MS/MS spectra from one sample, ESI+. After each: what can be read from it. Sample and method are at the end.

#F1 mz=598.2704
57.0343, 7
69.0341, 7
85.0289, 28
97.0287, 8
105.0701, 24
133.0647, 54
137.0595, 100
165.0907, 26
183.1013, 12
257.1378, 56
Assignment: C25H44NO15+; most likely C25H40O15 as [M+NH4]+. No structure assigned. Collision energy 27.5.
Peak assignments: 57.0343 = C3H5O+; 69.0341 = C4H5O+; 85.0289 = C4H5O2+; 97.0287 = C5H5O2+; 105.0701 = C8H9+; 133.0647 = C9H9O+; 137.0595 = C8H9O2+; 165.0907 = C10H13O2+; 183.1013 = C10H15O3+; 257.1378 = C13H21O5+

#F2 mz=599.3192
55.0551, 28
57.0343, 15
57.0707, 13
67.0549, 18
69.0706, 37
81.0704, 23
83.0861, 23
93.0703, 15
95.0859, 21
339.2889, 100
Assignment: Lipid LPI 18:1 (C27H51O12P, [M+H]+); chains and positions are not fixed. Collision energy 27.5.
Peak assignments: 55.0551 = C4H7+; 57.0343 = C3H5O+; 57.0707 = C4H9+; 67.0549 = C5H7+; 69.0706 = C5H9+; 81.0704 = C6H9+; 83.0861 = C6H11+; 93.0703 = C7H9+; 95.0859 = C7H11+; 339.2889 = C21H39O3+

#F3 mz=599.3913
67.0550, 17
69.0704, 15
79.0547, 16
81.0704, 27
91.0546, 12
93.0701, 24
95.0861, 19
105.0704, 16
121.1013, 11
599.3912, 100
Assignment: Precursor ion composition C36H55O7+; no structure assigned. Collision energy 27.5.
Peak assignments: 67.0550 = C5H7+; 69.0704 = C5H9+; 79.0547 = C6H7+; 81.0704 = C6H9+; 91.0546 = C7H7+; 93.0701 = C7H9+; 95.0861 = C7H11+; 105.0704 = C8H9+; 121.1013 = C9H13+; 599.3912 = C36H55O7+ precursor

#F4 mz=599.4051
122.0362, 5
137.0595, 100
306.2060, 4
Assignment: Composition C35H55N2O6+; not identified further. Collision energy 27.5.
Peak assignments: 137.0595 = C8H9O2+

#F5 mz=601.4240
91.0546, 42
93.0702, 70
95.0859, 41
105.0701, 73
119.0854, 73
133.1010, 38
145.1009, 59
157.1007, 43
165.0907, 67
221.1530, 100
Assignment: Composition C40H57O4+; not identified further. Collision energy 27.5.
Peak assignments: 91.0546 = C7H7+; 93.0702 = C7H9+; 95.0859 = C7H11+; 105.0701 = C8H9+; 119.0854 = C9H11+; 133.1010 = C10H13+; 145.1009 = C11H13+; 157.1007 = C12H13+; 165.0907 = C10H13O2+; 221.1530 = C14H21O2+

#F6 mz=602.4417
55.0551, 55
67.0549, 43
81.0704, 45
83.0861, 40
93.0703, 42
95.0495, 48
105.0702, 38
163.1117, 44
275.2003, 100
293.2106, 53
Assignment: Composition C36H60NO6+; not identified further. Collision energy 27.5.
Peak assignments: 55.0551 = C4H7+; 67.0549 = C5H7+; 81.0704 = C6H9+; 83.0861 = C6H11+; 93.0703 = C7H9+; 95.0495 = C6H7O+; 105.0702 = C8H9+; 163.1117 = C11H15O+; 275.2003 = C18H27O2+; 293.2106 = C18H29O3+

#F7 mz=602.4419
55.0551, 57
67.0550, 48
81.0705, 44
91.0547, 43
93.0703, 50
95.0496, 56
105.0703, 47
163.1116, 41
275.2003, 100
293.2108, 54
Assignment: Composition C36H60NO6+; not identified further. Collision energy 27.5.
Peak assignments: 55.0551 = C4H7+; 67.0550 = C5H7+; 81.0705 = C6H9+; 91.0547 = C7H7+; 93.0703 = C7H9+; 95.0496 = C6H7O+; 105.0703 = C8H9+; 163.1116 = C11H15O+; 275.2003 = C18H27O2+; 293.2108 = C18H29O3+

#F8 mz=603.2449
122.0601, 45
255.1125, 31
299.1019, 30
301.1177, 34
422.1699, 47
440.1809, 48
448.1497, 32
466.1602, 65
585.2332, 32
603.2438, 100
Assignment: C32H35N4O8+; most likely C32H34N4O8 as [M+H]+. No structure assigned. Collision energy 27.5.
Peak assignments: 122.0601 = C7H8NO+; 255.1125 = C15H15N2O2+; 299.1019 = C16H15N2O4+; 301.1177 = C16H17N2O4+; 422.1699 = C23H24N3O5+ (C9H11NO3 lost); 440.1809 = C23H26N3O6+ (C9H9NO2 lost); 448.1497 = C24H22N3O6+ (C8H13NO2 lost); 466.1602 = C24H24N3O7+ (C8H11NO lost); 585.2332 = C32H33N4O7+ (H2O lost); 603.2438 = C32H35N4O8+ precursor

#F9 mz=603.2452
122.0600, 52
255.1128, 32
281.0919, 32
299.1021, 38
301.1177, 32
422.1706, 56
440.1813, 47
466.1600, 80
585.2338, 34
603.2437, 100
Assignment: C32H35N4O8+; most likely C32H34N4O8 as [M+H]+. No structure assigned. Collision energy 27.5.
Peak assignments: 122.0600 = C7H8NO+; 255.1128 = C15H15N2O2+; 281.0919 = C16H13N2O3+; 299.1021 = C16H15N2O4+; 301.1177 = C16H17N2O4+; 422.1706 = C23H24N3O5+ (C9H11NO3 lost); 440.1813 = C23H26N3O6+ (C9H9NO2 lost); 466.1600 = C24H24N3O7+ (C8H11NO lost); 585.2338 = C32H33N4O7+ (H2O lost); 603.2437 = C32H35N4O8+ precursor

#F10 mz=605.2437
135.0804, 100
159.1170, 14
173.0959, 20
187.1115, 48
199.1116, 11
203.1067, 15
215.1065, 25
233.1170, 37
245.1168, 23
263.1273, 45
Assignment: Composition C27H41O15+; not identified further. Collision energy 27.5.
Peak assignments: 135.0804 = C9H11O+; 159.1170 = C12H15+; 173.0959 = C12H13O+; 187.1115 = C13H15O+; 199.1116 = C14H15O+; 203.1067 = C13H15O2+; 215.1065 = C14H15O2+; 233.1170 = C14H17O3+; 245.1168 = C15H17O3+; 263.1273 = C15H19O4+

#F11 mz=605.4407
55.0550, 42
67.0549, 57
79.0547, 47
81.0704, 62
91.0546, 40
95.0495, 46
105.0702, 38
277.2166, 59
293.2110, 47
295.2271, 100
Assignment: Composition C36H61O7+; not identified further. Collision energy 27.5.
Peak assignments: 55.0550 = C4H7+; 67.0549 = C5H7+; 79.0547 = C6H7+; 81.0704 = C6H9+; 91.0546 = C7H7+; 95.0495 = C6H7O+; 105.0702 = C8H9+; 277.2166 = C18H29O2+; 293.2110 = C18H29O3+; 295.2271 = C18H31O3+

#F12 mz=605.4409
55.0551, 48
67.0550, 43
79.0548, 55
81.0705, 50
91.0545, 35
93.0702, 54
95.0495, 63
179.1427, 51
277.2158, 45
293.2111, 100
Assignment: Composition C36H61O7+; not identified further. Collision energy 27.5.
Peak assignments: 55.0551 = C4H7+; 67.0550 = C5H7+; 79.0548 = C6H7+; 81.0705 = C6H9+; 91.0545 = C7H7+; 93.0702 = C7H9+; 95.0495 = C6H7O+; 179.1427 = C12H19O+; 277.2158 = C18H29O2+; 293.2111 = C18H29O3+

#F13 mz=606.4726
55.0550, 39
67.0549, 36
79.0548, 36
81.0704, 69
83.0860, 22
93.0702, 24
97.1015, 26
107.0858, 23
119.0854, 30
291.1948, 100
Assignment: C36H64NO6+; most likely C36H60O6 as [M+NH4]+. No structure assigned. Collision energy 27.5.
Peak assignments: 55.0550 = C4H7+; 67.0549 = C5H7+; 79.0548 = C6H7+; 81.0704 = C6H9+; 83.0860 = C6H11+; 93.0702 = C7H9+; 97.1015 = C7H13+; 107.0858 = C8H11+; 119.0854 = C9H11+; 291.1948 = C18H27O3+

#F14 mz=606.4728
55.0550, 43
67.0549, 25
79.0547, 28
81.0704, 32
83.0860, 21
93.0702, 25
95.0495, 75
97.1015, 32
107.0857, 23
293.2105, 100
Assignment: C36H64NO6+; most likely C36H60O6 as [M+NH4]+. No structure assigned. Collision energy 27.5.
Peak assignments: 55.0550 = C4H7+; 67.0549 = C5H7+; 79.0547 = C6H7+; 81.0704 = C6H9+; 83.0860 = C6H11+; 93.0702 = C7H9+; 95.0495 = C6H7O+; 97.1015 = C7H13+; 107.0857 = C8H11+; 293.2105 = C18H29O3+

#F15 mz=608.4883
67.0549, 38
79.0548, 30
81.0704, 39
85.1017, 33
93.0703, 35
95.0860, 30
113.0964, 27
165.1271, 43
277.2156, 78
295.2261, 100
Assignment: C36H66NO6+; most likely C36H62O6 as [M+NH4]+. No structure assigned. Collision energy 27.5.
Peak assignments: 67.0549 = C5H7+; 79.0548 = C6H7+; 81.0704 = C6H9+; 85.1017 = C6H13+; 93.0703 = C7H9+; 95.0860 = C7H11+; 113.0964 = C7H13O+; 165.1271 = C11H17O+; 277.2156 = C18H29O2+; 295.2261 = C18H31O3+

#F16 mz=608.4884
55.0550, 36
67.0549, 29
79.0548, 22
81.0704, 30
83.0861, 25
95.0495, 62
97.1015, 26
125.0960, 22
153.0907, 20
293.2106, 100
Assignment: C36H66NO6+; most likely C36H62O6 as [M+NH4]+. No structure assigned. Collision energy 27.5.
Peak assignments: 55.0550 = C4H7+; 67.0549 = C5H7+; 79.0548 = C6H7+; 81.0704 = C6H9+; 83.0861 = C6H11+; 95.0495 = C6H7O+; 97.1015 = C7H13+; 125.0960 = C8H13O+; 153.0907 = C9H13O2+; 293.2106 = C18H29O3+

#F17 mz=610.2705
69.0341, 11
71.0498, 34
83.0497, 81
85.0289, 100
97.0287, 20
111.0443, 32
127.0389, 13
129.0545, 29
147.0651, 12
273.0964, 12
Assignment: C26H44NO15+; most likely C26H40O15 as [M+NH4]+. No structure assigned. Collision energy 27.5.
Peak assignments: 69.0341 = C4H5O+; 71.0498 = C4H7O+; 83.0497 = C5H7O+; 85.0289 = C4H5O2+; 97.0287 = C5H5O2+; 111.0443 = C6H7O2+; 127.0389 = C6H7O3+; 129.0545 = C6H9O3+; 147.0651 = C6H11O4+; 273.0964 = C12H17O7+

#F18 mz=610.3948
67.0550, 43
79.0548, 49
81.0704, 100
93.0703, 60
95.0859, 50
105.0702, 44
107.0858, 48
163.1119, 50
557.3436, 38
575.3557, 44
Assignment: C33H56NO9+; most likely C33H52O9 as [M+NH4]+. No structure assigned. Collision energy 27.5.
Peak assignments: 67.0550 = C5H7+; 79.0548 = C6H7+; 81.0704 = C6H9+; 93.0703 = C7H9+; 95.0859 = C7H11+; 105.0702 = C8H9+; 107.0858 = C8H11+; 163.1119 = C11H15O+

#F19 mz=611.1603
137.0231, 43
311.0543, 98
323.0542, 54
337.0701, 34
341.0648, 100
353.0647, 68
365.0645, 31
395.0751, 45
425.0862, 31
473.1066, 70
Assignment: Composition C27H31O16+; not identified further. Collision energy 27.5.
Peak assignments: 137.0231 = C7H5O3+; 311.0543 = C17H11O6+; 323.0542 = C18H11O6+; 337.0701 = C19H13O6+; 341.0648 = C18H13O7+; 353.0647 = C19H13O7+; 473.1066 = C23H21O11+ (C4H10O5 lost)

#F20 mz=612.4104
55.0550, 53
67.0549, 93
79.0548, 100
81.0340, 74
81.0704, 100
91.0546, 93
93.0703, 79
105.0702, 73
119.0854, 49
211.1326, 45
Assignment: Best ion formula, uncertain: C33H58NO9+. Collision energy 27.5.
Peak assignments: 55.0550 = C4H7+; 67.0549 = C5H7+; 79.0548 = C6H7+; 81.0340 = C5H5O+; 81.0704 = C6H9+; 91.0546 = C7H7+; 93.0703 = C7H9+; 105.0702 = C8H9+; 119.0854 = C9H11+; 211.1326 = C12H19O3+

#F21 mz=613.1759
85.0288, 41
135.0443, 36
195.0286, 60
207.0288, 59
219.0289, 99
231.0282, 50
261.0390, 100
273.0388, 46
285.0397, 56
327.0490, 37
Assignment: C27H33O16+; most likely C27H32O16 as [M+H]+. No structure assigned. Collision energy 27.5.
Peak assignments: 85.0288 = C4H5O2+; 135.0443 = C8H7O2+; 195.0286 = C9H7O5+; 207.0288 = C10H7O5+; 219.0289 = C11H7O5+; 231.0282 = C12H7O5+; 261.0390 = C13H9O6+; 273.0388 = C14H9O6+; 285.0397 = C15H9O6+; 327.0490 = C17H11O7+
Candidates for C27H32O16 [M+H]+, with the chance of each: 0.07 O=C1CC(O)(c2ccc(O)cc2)Oc2c1c(O)c(C1OC(CO)C(O)C(O)C1O)c(O)c2C1OC(CO)C(O)C(O)C1O; 0.04 O=C(CC(=O)c1c(O)c(C2OC(CO)C(O)C(O)C2O)c(O)c(C2OC(CO)C(O)C(O)C2O)c1O)c1ccc(O)cc1; 0.89 none of these

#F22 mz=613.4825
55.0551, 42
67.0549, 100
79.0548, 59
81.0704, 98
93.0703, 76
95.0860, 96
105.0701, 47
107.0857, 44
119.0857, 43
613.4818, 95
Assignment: C39H65O5+; most likely C39H64O5 as [M+H]+. No structure assigned. Likely class: Glycerolipids. Collision energy 27.5.
Peak assignments: 55.0551 = C4H7+; 67.0549 = C5H7+; 79.0548 = C6H7+; 81.0704 = C6H9+; 93.0703 = C7H9+; 95.0860 = C7H11+; 105.0701 = C8H9+; 107.0857 = C8H11+; 119.0857 = C9H11+; 613.4818 = C39H65O5+ precursor

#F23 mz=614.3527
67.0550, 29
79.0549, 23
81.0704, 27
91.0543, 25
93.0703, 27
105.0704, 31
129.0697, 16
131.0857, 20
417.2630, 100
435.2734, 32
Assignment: C31H52NO11+; most likely C31H48O11 as [M+NH4]+. No structure assigned. Collision energy 27.5.
Peak assignments: 67.0550 = C5H7+; 79.0549 = C6H7+; 81.0704 = C6H9+; 91.0543 = C7H7+; 93.0703 = C7H9+; 105.0704 = C8H9+; 129.0697 = C10H9+; 131.0857 = C10H11+; 417.2630 = C25H37O5+ (C6H15NO6 lost); 435.2734 = C25H39O6+ (C6H13NO5 lost)

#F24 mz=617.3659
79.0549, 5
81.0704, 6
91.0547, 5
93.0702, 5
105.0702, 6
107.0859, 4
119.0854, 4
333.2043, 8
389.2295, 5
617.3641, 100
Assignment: C33H54NaO9+; most likely C33H54O9 as [M+Na]+. No structure assigned. Collision energy 27.5.
Peak assignments: 79.0549 = C6H7+; 81.0704 = C6H9+; 91.0547 = C7H7+; 93.0702 = C7H9+; 105.0702 = C8H9+; 107.0859 = C8H11+; 119.0854 = C9H11+; 333.2043 = C18H30NaO4+; 389.2295 = C21H34NaO5+; 617.3641 = C33H54NaO9+ precursor

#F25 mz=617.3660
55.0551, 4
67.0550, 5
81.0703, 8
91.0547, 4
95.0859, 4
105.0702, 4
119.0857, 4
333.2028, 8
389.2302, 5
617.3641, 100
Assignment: C33H54NaO9+; most likely C33H54O9 as [M+Na]+. No structure assigned. Collision energy 27.5.
Peak assignments: 55.0551 = C4H7+; 67.0550 = C5H7+; 81.0703 = C6H9+; 91.0547 = C7H7+; 95.0859 = C7H11+; 105.0702 = C8H9+; 119.0857 = C9H11+; 333.2028 = C18H30NaO4+; 389.2302 = C21H34NaO5+; 617.3641 = C33H54NaO9+ precursor

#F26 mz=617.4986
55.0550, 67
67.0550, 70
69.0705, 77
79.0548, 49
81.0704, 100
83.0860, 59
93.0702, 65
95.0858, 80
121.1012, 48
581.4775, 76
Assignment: Level 4: C35H68O8 | [M+H]+. Collision energy 27.5.
Peak assignments: 55.0550 = C4H7+; 67.0550 = C5H7+; 69.0705 = C5H9+; 79.0548 = C6H7+; 81.0704 = C6H9+; 83.0860 = C6H11+; 93.0702 = C7H9+; 95.0858 = C7H11+; 121.1012 = C9H13+; 581.4775 = C35H65O6+ (2 H2O lost)

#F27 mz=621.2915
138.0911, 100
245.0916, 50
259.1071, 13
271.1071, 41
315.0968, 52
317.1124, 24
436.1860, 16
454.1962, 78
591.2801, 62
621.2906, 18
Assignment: C33H41N4O8+; most likely C33H40N4O8 as [M+H]+. No structure assigned. Collision energy 27.5.
Peak assignments: 138.0911 = C8H12NO+; 245.0916 = C13H13N2O3+; 259.1071 = C14H15N2O3+; 271.1071 = C15H15N2O3+; 315.0968 = C16H15N2O5+; 317.1124 = C16H17N2O5+; 436.1860 = C24H26N3O5+ (C9H15NO3 lost); 454.1962 = C24H28N3O6+ (C9H13NO2 lost); 591.2801 = C32H39N4O7+ (CH2O lost); 621.2906 = C33H41N4O8+ precursor

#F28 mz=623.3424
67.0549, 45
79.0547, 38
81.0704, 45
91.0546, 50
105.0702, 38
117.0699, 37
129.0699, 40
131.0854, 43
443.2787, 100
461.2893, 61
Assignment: Composition C33H51O11+; not identified further. Collision energy 27.5.
Peak assignments: 67.0549 = C5H7+; 79.0547 = C6H7+; 81.0704 = C6H9+; 91.0546 = C7H7+; 105.0702 = C8H9+; 117.0699 = C9H9+; 129.0699 = C10H9+; 131.0854 = C10H11+; 443.2787 = C27H39O5+ (C6H12O6 lost); 461.2893 = C27H41O6+ (C6H10O5 lost)

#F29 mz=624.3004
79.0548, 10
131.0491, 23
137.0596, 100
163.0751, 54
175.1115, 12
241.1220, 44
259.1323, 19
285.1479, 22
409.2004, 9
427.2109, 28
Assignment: C31H46NO12+; most likely C31H42O12 as [M+NH4]+. No structure assigned. Collision energy 27.5.
Peak assignments: 79.0548 = C6H7+; 131.0491 = C9H7O+; 137.0596 = C8H9O2+; 163.0751 = C10H11O2+; 175.1115 = C12H15O+; 241.1220 = C16H17O2+; 259.1323 = C16H19O3+; 285.1479 = C18H21O3+; 427.2109 = C25H31O6+ (C6H15NO6 lost)

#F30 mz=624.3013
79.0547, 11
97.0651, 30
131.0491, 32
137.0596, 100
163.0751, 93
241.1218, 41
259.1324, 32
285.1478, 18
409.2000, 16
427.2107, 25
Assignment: C31H46NO12+; most likely C31H42O12 as [M+NH4]+. No structure assigned. Collision energy 27.5.
Peak assignments: 79.0547 = C6H7+; 97.0651 = C6H9O+; 131.0491 = C9H7O+; 137.0596 = C8H9O2+; 163.0751 = C10H11O2+; 241.1218 = C16H17O2+; 259.1324 = C16H19O3+; 285.1478 = C18H21O3+; 427.2107 = C25H31O6+ (C6H15NO6 lost)

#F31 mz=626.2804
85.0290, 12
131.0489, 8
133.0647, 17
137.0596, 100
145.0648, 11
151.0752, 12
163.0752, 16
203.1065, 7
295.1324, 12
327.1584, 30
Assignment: C30H44NO13+; most likely C30H40O13 as [M+NH4]+. No structure assigned. Likely class: Lignan glycosides. Collision energy 27.5.
Peak assignments: 85.0290 = C4H5O2+; 131.0489 = C9H7O+; 133.0647 = C9H9O+; 137.0596 = C8H9O2+; 145.0648 = C10H9O+; 151.0752 = C9H11O2+; 163.0752 = C10H11O2+; 203.1065 = C13H15O2+; 295.1324 = C19H19O3+; 327.1584 = C20H23O4+

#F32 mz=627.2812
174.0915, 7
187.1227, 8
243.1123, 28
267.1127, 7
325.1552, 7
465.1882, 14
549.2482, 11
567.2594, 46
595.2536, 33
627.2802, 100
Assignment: C35H39N4O7+; most likely C35H38N4O7 as [M+H]+. No structure assigned. Collision energy 27.5.
Peak assignments: 174.0915 = C11H12NO+; 187.1227 = C12H15N2+; 243.1123 = C14H15N2O2+; 267.1127 = C16H15N2O2+; 325.1552 = C19H21N2O3+; 465.1882 = C25H27N3O6+•; 549.2482 = C33H33N4O4+ (C2H6O3 lost); 567.2594 = C33H35N4O5+ (C2H4O2 lost); 595.2536 = C34H35N4O6+ (CH4O lost); 627.2802 = C35H39N4O7+ precursor
Candidates for C35H38N4O7 [M+H]+, with the chance of each: 0.11 C=CC1=C(C)C(=CC2=NC(=C3c4[nH]c(Cc5[nH]c(C=O)c(C)c5CC)c(C)c4C(=O)C3C(=O)OC)C(CCC(=O)O)C2C)NC1=O; 0.89 none of these

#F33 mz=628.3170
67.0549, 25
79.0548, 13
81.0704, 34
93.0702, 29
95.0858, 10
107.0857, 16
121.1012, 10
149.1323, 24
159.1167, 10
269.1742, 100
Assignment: C27H50NO15+; most likely C27H46O15 as [M+NH4]+. No structure assigned. Collision energy 27.5.
Peak assignments: 67.0549 = C5H7+; 79.0548 = C6H7+; 81.0704 = C6H9+; 93.0702 = C7H9+; 95.0858 = C7H11+; 107.0857 = C8H11+; 121.1012 = C9H13+; 149.1323 = C11H17+; 159.1167 = C12H15+; 269.1742 = C15H25O4+

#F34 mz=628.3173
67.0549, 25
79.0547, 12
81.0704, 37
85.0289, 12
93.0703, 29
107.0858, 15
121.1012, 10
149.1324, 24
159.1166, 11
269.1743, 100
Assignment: C27H50NO15+; most likely C27H46O15 as [M+NH4]+. No structure assigned. Collision energy 27.5.
Peak assignments: 67.0549 = C5H7+; 79.0547 = C6H7+; 81.0704 = C6H9+; 85.0289 = C4H5O2+; 93.0703 = C7H9+; 107.0858 = C8H11+; 121.1012 = C9H13+; 149.1324 = C11H17+; 159.1166 = C12H15+; 269.1743 = C15H25O4+

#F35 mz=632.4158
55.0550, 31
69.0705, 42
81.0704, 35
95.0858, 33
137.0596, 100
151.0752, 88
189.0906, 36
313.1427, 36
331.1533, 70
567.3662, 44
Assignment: C36H58NO8+; most likely C36H54O8 as [M+NH4]+. No structure assigned. Collision energy 27.5.
Peak assignments: 55.0550 = C4H7+; 69.0705 = C5H9+; 81.0704 = C6H9+; 95.0858 = C7H11+; 137.0596 = C8H9O2+; 151.0752 = C9H11O2+; 189.0906 = C12H13O2+; 313.1427 = C19H21O4+; 331.1533 = C19H23O5+; 567.3662 = C35H51O6+ (CH7NO2 lost)

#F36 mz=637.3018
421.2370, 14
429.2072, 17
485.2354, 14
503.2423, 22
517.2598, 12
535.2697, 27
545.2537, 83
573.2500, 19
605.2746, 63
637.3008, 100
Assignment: C37H41N4O6+; most likely C37H40N4O6 as [M+H]+. No structure assigned. Collision energy 27.5.
Peak assignments: 421.2370 = C27H33O4+; 503.2423 = C31H35O6+ (C6H6N4 lost); 535.2697 = C33H35N4O3+ (C4H6O3 lost); 545.2537 = C34H33N4O3+ (C3H8O3 lost); 573.2500 = C35H33N4O4+ (C2H8O2 lost); 605.2746 = C36H37N4O5+ (CH4O lost); 637.3008 = C37H41N4O6+ precursor
Candidates for C37H40N4O6 [M+H]+, with the chance of each: 0.23 C=Cc1c(C)c2cc3[nH]c(cc4nc(c(CC(=O)OC)c5nc(cc1[nH]2)C(C)=C5C(=O)OC)C(CCC(=O)OC)C4C)c(C)c3C=C; 0.77 none of these

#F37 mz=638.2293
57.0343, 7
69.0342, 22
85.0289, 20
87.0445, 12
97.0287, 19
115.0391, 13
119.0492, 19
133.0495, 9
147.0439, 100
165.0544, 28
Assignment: C26H40NO17+; most likely C26H36O17 as [M+NH4]+. No structure assigned. Collision energy 27.5.
Peak assignments: 57.0343 = C3H5O+; 69.0342 = C4H5O+; 85.0289 = C4H5O2+; 87.0445 = C4H7O2+; 97.0287 = C5H5O2+; 115.0391 = C5H7O3+; 119.0492 = C8H7O+; 133.0495 = C5H9O4+; 147.0439 = C9H7O2+; 165.0544 = C9H9O3+

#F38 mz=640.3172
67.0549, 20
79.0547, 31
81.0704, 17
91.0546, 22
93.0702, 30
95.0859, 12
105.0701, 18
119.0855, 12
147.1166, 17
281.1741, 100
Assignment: C28H50NO15+; most likely C28H46O15 as [M+NH4]+. No structure assigned. Collision energy 27.5.
Peak assignments: 67.0549 = C5H7+; 79.0547 = C6H7+; 81.0704 = C6H9+; 91.0546 = C7H7+; 93.0702 = C7H9+; 95.0859 = C7H11+; 105.0701 = C8H9+; 119.0855 = C9H11+; 147.1166 = C11H15+; 281.1741 = C16H25O4+

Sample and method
Study organism: Cycas revoluta
Mass spectrometer: Q Exactive
Data set: Reference metabolome of Cycas revoluta, several tissues, redundant spectra removed
